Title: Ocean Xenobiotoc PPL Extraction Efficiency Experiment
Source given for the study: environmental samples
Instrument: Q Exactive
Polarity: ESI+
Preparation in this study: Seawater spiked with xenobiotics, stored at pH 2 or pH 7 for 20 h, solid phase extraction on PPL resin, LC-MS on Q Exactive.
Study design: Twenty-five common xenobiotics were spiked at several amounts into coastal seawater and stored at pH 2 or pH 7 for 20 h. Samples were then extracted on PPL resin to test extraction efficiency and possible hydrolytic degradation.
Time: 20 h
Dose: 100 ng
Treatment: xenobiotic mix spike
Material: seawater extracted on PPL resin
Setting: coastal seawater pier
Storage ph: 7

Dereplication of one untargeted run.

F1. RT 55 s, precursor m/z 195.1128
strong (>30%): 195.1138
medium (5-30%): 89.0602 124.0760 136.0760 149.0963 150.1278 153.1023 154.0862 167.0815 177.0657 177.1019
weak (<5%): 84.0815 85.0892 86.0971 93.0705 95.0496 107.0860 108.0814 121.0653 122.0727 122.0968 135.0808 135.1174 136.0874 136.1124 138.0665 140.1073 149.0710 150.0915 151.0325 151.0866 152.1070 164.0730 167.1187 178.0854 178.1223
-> The ion is C10H15N2O2+.
Annotated peaks: 84.0815 C5H10N+; 86.0971 C5H12N+; 93.0705 C7H9+; 95.0496 C6H7O+; 107.0860 C8H11+ (C2H4N2O2 lost); 108.0814 C7H10N+ (C3H5NO2 lost); 121.0653 C8H9O+ (C2H6N2O lost); 122.0727 C8H10O+•; 122.0968 C8H12N+ (C2H3NO2 lost); 124.0760 C7H10NO+ (C3H5NO lost); 135.0808 C9H11O+ (CH4N2O lost); 136.0760 C8H10NO+ (C2H5NO lost); 136.1124 C9H14N+ (CHNO2 lost); 140.1073 C8H14NO+ (C2HNO lost); 149.0710 C8H9N2O+ (C2H6O lost); 150.0915 C9H12NO+ (CH3NO lost); 151.0866 C8H11N2O+ (C2H4O lost); 152.1070 C9H14NO+ (HNCO lost); 153.1023 C8H13N2O+ (C2H2O lost); 154.0862 C8H12NO2+ (C2H3N lost); 167.0815 C8H11N2O2+ (C2H4 lost); 167.1187 C9H15N2O+ (CO lost); 177.1019 C10H13N2O+ (H2O lost); 195.1138 precursor

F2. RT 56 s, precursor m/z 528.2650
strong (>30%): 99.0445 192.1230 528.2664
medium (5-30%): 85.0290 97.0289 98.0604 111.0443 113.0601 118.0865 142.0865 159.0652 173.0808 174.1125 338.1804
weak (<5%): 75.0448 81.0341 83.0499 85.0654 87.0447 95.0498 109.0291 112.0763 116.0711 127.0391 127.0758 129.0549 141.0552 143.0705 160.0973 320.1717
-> Ion C22H42NO13+, likely [M+H]+ of C22H41NO13; structure open. Likely class: Organooxygen compounds.
Annotated peaks: 81.0341 C5H5O+; 85.0290 C4H5O2+; 97.0289 C5H5O2+; 98.0604 C5H8NO+; 99.0445 C5H7O2+; 111.0443 C6H7O2+; 113.0601 C6H9O2+; 118.0865 C5H12NO2+; 127.0391 C6H7O3+; 142.0865 C7H12NO2+; 159.0652 C7H11O4+; 173.0808 C8H13O4+; 174.1125 C8H16NO3+; 192.1230 C8H18NO4+; 528.2664 precursor

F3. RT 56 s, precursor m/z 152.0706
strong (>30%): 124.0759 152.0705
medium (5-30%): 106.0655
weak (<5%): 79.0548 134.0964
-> Ion C8H10NO2+, likely [M+H]+ of C8H9NO2; structure open. Likely class: Pyridines and derivatives.
Annotated peaks: 106.0655 C7H8N+ (CH2O2 lost); 124.0759 C7H10NO+ (CO lost); 152.0705 precursor

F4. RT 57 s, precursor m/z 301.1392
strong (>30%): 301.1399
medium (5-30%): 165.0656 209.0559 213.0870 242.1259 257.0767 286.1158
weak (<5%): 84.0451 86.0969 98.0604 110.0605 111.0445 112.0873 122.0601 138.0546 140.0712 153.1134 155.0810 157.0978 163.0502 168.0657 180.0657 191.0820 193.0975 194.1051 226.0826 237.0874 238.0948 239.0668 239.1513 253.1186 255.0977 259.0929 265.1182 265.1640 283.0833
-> Ion C13H21N2O6+, likely [M+H]+ of C13H20N2O6; structure open.
Annotated peaks: 84.0451 C4H6NO+; 86.0969 C5H12N+; 110.0605 C6H8NO+; 111.0445 C6H7O2+; 122.0601 C7H8NO+; 138.0546 C7H8NO2+; 140.0712 C7H10NO2+; 155.0810 C7H11N2O2+; 157.0978 C7H13N2O2+; 163.0502 C8H7N2O2+; 165.0656 C8H9N2O2+; 168.0657 C8H10NO3+; 191.0820 C10H11N2O2+; 193.0975 C10H13N2O2+; 194.1051 C10H14N2O2+•; 213.0870 C9H13N2O4+ (C4H8O2 lost); 237.0874 C11H13N2O4+ (C2H8O2 lost); 239.0668 C10H11N2O5+ (C3H10O lost); 242.1259 C11H18N2O4+•; 253.1186 C12H17N2O4+ (CH4O2 lost); 255.0977 C11H15N2O5+ (C2H6O lost); 257.0767 C10H13N2O6+ (C3H8 lost); 259.0929 C10H15N2O6+ (C3H6 lost); 265.1182 C13H17N2O4+ (2 H2O lost); 286.1158 C12H18N2O6+•; 301.1399 precursor

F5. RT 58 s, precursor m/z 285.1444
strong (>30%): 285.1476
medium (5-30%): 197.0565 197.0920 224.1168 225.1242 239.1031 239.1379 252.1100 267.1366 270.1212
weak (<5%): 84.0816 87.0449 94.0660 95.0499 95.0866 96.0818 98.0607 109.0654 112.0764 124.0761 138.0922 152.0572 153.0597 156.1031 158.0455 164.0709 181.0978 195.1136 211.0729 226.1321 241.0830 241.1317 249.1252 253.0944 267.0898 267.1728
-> Unassigned.

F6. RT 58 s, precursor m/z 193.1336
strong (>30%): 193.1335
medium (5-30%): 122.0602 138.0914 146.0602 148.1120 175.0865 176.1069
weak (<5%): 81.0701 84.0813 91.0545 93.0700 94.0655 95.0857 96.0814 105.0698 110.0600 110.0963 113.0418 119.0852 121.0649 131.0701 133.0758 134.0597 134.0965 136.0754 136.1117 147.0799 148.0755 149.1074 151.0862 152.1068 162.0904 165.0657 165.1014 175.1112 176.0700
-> The ion is C11H17N2O+.
Annotated peaks: 81.0701 C6H9+; 84.0813 C5H10N+; 91.0545 C7H7+; 93.0700 C7H9+; 94.0655 C6H8N+ (C5H9NO lost); 95.0857 C7H11+ (C4H6N2O lost); 96.0814 C6H10N+ (C5H7NO lost); 105.0698 C8H9+ (C3H8N2O lost); 110.0600 C6H8NO+ (C5H9N lost); 110.0963 C7H12N+ (C4H5NO lost); 119.0852 C9H11+ (C2H6N2O lost); 121.0649 C8H9O+ (C3H8N2 lost); 122.0602 C7H8NO+ (C4H9N lost); 133.0758 C8H9N2+ (C3H8O lost); 134.0597 C8H8NO+ (C3H9N lost); 134.0965 C9H12N+ (C2H5NO lost); 136.0754 C8H10NO+ (C3H7N lost); 136.1117 C9H14N+ (C2H3NO lost); 138.0914 C8H12NO+ (C3H5N lost); 147.0799 C10H11O+ (CH6N2 lost); 148.0755 C9H10NO+ (C2H7N lost); 148.1120 C10H14N+ (CH3NO lost); 149.1074 C9H13N2+ (C2H4O lost); 151.0862 C8H11N2O+ (C3H6 lost); 152.1068 C9H14NO+ (C2H3N lost); 176.1069 C11H14NO+ (NH3 lost); 193.1335 precursor

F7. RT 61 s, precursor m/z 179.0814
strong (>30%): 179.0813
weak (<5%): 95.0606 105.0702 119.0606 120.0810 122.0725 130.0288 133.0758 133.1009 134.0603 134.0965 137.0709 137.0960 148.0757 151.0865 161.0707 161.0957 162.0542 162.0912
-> The ion is C9H11N2O2+.
Annotated peaks: 95.0606 C5H7N2+ (C4H4O2 lost); 105.0702 C8H9+ (CH2N2O2 lost); 119.0606 C7H7N2+ (C2H4O2 lost); 120.0810 C8H10N+ (CHNO2 lost); 122.0725 C8H10O+•; 133.0758 C8H9N2+ (CH2O2 lost); 134.0603 C8H8NO+ (CH3NO lost); 137.0709 C7H9N2O+ (C2H2O lost); 151.0865 C8H11N2O+ (CO lost); 161.0707 C9H9N2O+ (H2O lost); 162.0542 C9H8NO2+ (NH3 lost); 179.0813 precursor

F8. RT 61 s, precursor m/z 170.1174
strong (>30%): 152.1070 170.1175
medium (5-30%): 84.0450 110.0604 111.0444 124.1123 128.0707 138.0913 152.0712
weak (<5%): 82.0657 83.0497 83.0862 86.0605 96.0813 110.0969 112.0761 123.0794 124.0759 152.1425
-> The ion is C9H16NO2+.
Annotated peaks: 82.0657 C5H8N+ (C4H8O2 lost); 83.0497 C5H7O+ (C4H9NO lost); 83.0862 C6H11+ (C3H5NO2 lost); 84.0450 C4H6NO+ (C5H10O lost); 110.0604 C6H8NO+ (C3H8O lost); 111.0444 C6H7O2+ (C3H9N lost); 124.1123 C8H14N+ (CH2O2 lost); 128.0707 C6H10NO2+ (C3H6 lost); 138.0913 C8H12NO+ (CH4O lost); 152.1070 C9H14NO+ (H2O lost); 170.1175 precursor

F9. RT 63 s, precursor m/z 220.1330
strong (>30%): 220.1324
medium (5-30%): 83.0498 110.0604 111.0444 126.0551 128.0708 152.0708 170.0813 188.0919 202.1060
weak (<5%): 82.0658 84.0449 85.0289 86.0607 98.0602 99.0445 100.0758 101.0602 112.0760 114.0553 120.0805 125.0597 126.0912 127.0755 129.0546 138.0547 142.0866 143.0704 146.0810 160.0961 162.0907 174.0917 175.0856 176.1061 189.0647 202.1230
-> Ion C13H18NO2+, likely [M+H]+ of C13H17NO2; structure open.
Annotated peaks: 82.0658 C5H8N+; 83.0498 C5H7O+; 84.0449 C4H6NO+; 85.0289 C4H5O2+; 86.0607 C4H8NO+; 98.0602 C5H8NO+; 99.0445 C5H7O2+; 100.0758 C5H10NO+; 101.0602 C5H9O2+; 110.0604 C6H8NO+; 111.0444 C6H7O2+; 112.0760 C6H10NO+; 114.0553 C5H8NO2+; 120.0805 C8H10N+; 125.0597 C7H9O2+ (C6H9N lost); 126.0551 C6H8NO2+ (C7H10 lost); 126.0912 C7H12NO+ (C6H6O lost); 127.0755 C7H11O2+ (C6H7N lost); 128.0708 C6H10NO2+ (C7H8 lost); 138.0547 C7H8NO2+ (C6H10 lost); 142.0866 C7H12NO2+ (C6H6 lost); 152.0708 C8H10NO2+ (C5H8 lost); 162.0907 C10H12NO+ (C3H6O lost); 174.0917 C11H12NO+ (C2H6O lost); 202.1230 C13H16NO+ (H2O lost); 220.1324 precursor

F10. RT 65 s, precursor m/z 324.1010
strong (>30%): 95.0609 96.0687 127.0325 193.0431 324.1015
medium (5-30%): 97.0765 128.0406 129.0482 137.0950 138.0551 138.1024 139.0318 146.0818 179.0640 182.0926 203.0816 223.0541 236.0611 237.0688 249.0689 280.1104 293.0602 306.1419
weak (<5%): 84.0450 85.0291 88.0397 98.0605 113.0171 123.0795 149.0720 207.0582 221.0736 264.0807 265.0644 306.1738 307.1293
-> The ion is C14H18N3O4S+.
Annotated peaks: 84.0450 C4H6NO+; 85.0291 C4H5O2+; 88.0397 C3H6NO2+; 95.0609 C5H7N2+; 97.0765 C5H9N2+; 98.0605 C5H8NO+; 113.0171 C4H5N2S+; 127.0325 C5H7N2S+; 129.0482 C5H9N2S+; 137.0950 C7H11N3+•; 138.0551 C7H8NO2+; 138.1024 C7H12N3+; 139.0318 C6H7N2S+; 146.0818 C6H12NO3+; 149.0720 C8H9N2O+; 179.0640 C9H11N2S+; 182.0926 C8H12N3O2+; 193.0431 C9H9N2OS+; 203.0816 C11H11N2O2+; 207.0582 C10H11N2OS+; 223.0541 C10H11N2O2S+; 236.0611 C11H12N2O2S+•; 237.0688 C11H13N2O2S+ (C3H5NO2 lost); 249.0689 C12H13N2O2S+ (C2H5NO2 lost); 264.0807 C12H14N3O2S+ (C2H4O2 lost); 265.0644 C12H13N2O3S+ (C2H5NO lost); 293.0602 C13H13N2O4S+ (CH5N lost); 324.1015 precursor

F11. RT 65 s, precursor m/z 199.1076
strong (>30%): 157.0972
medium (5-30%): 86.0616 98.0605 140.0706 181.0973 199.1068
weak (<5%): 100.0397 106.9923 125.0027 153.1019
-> The ion is C9H15N2O3+.
Annotated peaks: 98.0605 C5H8NO+; 140.0706 C7H10NO2+ (C2H5NO lost); 157.0972 C7H13N2O2+ (C2H2O lost); 181.0973 C9H13N2O2+ (H2O lost); 199.1068 precursor

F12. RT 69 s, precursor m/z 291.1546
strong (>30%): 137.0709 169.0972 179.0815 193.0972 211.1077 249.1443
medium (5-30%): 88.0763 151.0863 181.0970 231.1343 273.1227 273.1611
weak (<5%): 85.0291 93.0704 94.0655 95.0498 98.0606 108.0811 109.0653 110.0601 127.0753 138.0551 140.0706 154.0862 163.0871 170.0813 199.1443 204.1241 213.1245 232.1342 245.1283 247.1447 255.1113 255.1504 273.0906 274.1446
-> Ion C12H23N2O6+, likely [M+H]+ of C12H22N2O6; structure open.
Annotated peaks: 85.0291 C4H5O2+; 88.0763 C4H10NO+; 110.0601 C6H8NO+; 137.0709 C7H9N2O+; 140.0706 C7H10NO2+; 151.0863 C8H11N2O+; 169.0972 C8H13N2O2+; 179.0815 C9H11N2O2+; 181.0970 C9H13N2O2+; 193.0972 C10H13N2O2+ (C2H10O4 lost); 211.1077 C10H15N2O3+ (C2H8O3 lost); 231.1343 C10H19N2O4+ (C2H4O2 lost); 249.1443 C10H21N2O5+ (C2H2O lost)

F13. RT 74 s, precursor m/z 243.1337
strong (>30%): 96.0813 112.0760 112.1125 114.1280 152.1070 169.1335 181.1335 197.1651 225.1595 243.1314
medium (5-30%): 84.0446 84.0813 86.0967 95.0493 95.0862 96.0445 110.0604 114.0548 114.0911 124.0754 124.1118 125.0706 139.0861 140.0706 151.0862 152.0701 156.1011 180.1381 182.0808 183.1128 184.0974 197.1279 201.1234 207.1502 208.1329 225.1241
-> The ion is C11H19N2O4+.
Annotated peaks: 84.0446 C4H6NO+; 84.0813 C5H10N+; 86.0967 C5H12N+; 95.0493 C6H7O+; 95.0862 C7H11+; 96.0445 C5H6NO+; 96.0813 C6H10N+; 110.0604 C6H8NO+; 112.0760 C6H10NO+; 112.1125 C7H14N+; 114.0548 C5H8NO2+; 114.0911 C6H12NO+; 114.1280 C7H16N+; 124.0754 C7H10NO+; 124.1118 C8H14N+; 125.0706 C6H9N2O+; 139.0861 C7H11N2O+; 140.0706 C7H10NO2+; 151.0862 C8H11N2O+ (C3H8O3 lost); 152.0701 C8H10NO2+ (C3H9NO2 lost); 152.1070 C9H14NO+ (C2H5NO3 lost); 169.1335 C9H17N2O+ (C2H2O3 lost); 181.1335 C10H17N2O+ (CH2O3 lost); 182.0808 C9H12NO3+ (C2H7NO lost); 183.1128 C9H15N2O2+ (C2H4O2 lost); 184.0974 C9H14NO3+ (C2H5NO lost); 197.1279 C10H17N2O2+ (CH2O2 lost); 201.1234 C9H17N2O3+ (C2H2O lost); 225.1241 C11H17N2O3+ (H2O lost)

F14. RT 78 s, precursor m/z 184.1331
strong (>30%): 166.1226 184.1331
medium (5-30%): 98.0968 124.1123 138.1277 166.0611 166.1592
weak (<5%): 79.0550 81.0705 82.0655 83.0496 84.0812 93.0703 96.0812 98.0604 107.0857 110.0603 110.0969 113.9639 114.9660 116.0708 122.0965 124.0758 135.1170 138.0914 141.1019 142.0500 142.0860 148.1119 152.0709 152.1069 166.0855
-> Ion C10H18NO2+, likely [M+H]+ of C10H17NO2; structure open.
Annotated peaks: 98.0604 C5H8NO+ (C5H10O lost); 98.0968 C6H12N+ (C4H6O2 lost); 107.0857 C8H11+ (C2H7NO2 lost); 110.0603 C6H8NO+ (C4H10O lost); 116.0708 C5H10NO2+ (C5H8 lost); 124.0758 C7H10NO+ (C3H8O lost); 124.1123 C8H14N+ (C2H4O2 lost); 138.1277 C9H16N+ (CH2O2 lost); 166.1226 C10H16NO+ (H2O lost); 184.1331 precursor

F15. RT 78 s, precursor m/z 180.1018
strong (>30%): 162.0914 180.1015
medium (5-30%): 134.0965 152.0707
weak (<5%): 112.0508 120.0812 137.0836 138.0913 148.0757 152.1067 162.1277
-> The ion is C10H14NO2+.
Annotated peaks: 134.0965 C9H12N+ (CH2O2 lost); 152.0707 C8H10NO2+ (C2H4 lost); 152.1067 C9H14NO+ (CO lost); 162.0914 C10H12NO+ (H2O lost); 180.1015 precursor

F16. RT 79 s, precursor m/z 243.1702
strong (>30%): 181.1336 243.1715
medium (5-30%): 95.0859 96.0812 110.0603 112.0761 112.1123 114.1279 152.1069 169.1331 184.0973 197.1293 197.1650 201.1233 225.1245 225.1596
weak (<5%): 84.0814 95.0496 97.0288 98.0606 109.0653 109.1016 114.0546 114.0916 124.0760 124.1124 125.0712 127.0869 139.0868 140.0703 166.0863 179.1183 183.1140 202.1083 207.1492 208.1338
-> The ion is C12H23N2O3+.
Annotated peaks: 84.0814 C5H10N+; 95.0496 C6H7O+; 95.0859 C7H11+; 96.0812 C6H10N+; 97.0288 C5H5O2+; 98.0606 C5H8NO+; 109.0653 C7H9O+; 109.1016 C8H13+; 110.0603 C6H8NO+; 112.0761 C6H10NO+; 112.1123 C7H14N+; 114.0546 C5H8NO2+; 114.0916 C6H12NO+; 114.1279 C7H16N+; 124.0760 C7H10NO+; 124.1124 C8H14N+; 125.0712 C6H9N2O+; 127.0869 C6H11N2O+; 139.0868 C7H11N2O+; 140.0703 C7H10NO2+; 152.1069 C9H14NO+ (C3H9NO2 lost); 166.0863 C9H12NO2+ (C3H11NO lost); 169.1331 C9H17N2O+ (C3H6O2 lost); 179.1183 C10H15N2O+ (C2H8O2 lost); 181.1336 C10H17N2O+ (C2H6O2 lost); 183.1140 C9H15N2O2+ (C3H8O lost); 184.0973 C9H14NO3+ (C3H9N lost); 197.1293 C10H17N2O2+ (C2H6O lost); 197.1650 C11H21N2O+ (CH2O2 lost); 201.1233 C9H17N2O3+ (C3H6 lost); 207.1492 C12H19N2O+ (2 H2O lost); 208.1338 C12H18NO2+ (H2O + NH3 lost); 225.1596 C12H21N2O2+ (H2O lost); 243.1715 precursor

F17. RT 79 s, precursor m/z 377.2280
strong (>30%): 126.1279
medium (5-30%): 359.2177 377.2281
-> Ion C17H33N2O7+, likely [M+H]+ of C17H32N2O7; structure open. Likely class: Carboxylic acids and derivatives.
Chance of each structure for C17H32N2O7 [M+H]+: CCCC1CC(C(=O)NC(C(C)O)C2OC(O)C(O)C(O)C2O)N(C)C1, p=32%; something else, p=68%
Annotated peaks: 126.1279 C8H16N+; 359.2177 C17H31N2O6+ (H2O lost); 377.2281 precursor

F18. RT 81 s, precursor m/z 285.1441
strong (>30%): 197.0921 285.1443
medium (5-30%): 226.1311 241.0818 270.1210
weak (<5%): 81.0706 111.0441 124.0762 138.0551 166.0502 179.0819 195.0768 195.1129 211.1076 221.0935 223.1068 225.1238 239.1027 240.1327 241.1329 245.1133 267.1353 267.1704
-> [M+H]+, C13H20N2O5, N(CC(=O)O)=C1CC(O)(CO)CC(NC=CC)=C1OC, Palythene [level 2] Alternative with the same formula: CCC=NC1=C(OC)C(=NCC(=O)O)CC(O)(CO)C1.
Annotated peaks: 138.0551 C7H8NO2+; 179.0819 C9H11N2O2+; 195.1129 C10H15N2O2+ (C3H6O3 lost); 197.0921 C9H13N2O3+ (C4H8O2 lost); 226.1311 C11H18N2O3+•; 239.1027 C11H15N2O4+ (C2H6O lost); 241.0818 C10H13N2O5+ (C3H8 lost); 267.1353 C13H19N2O4+ (H2O lost); 270.1210 C12H18N2O5+•; 285.1443 precursor
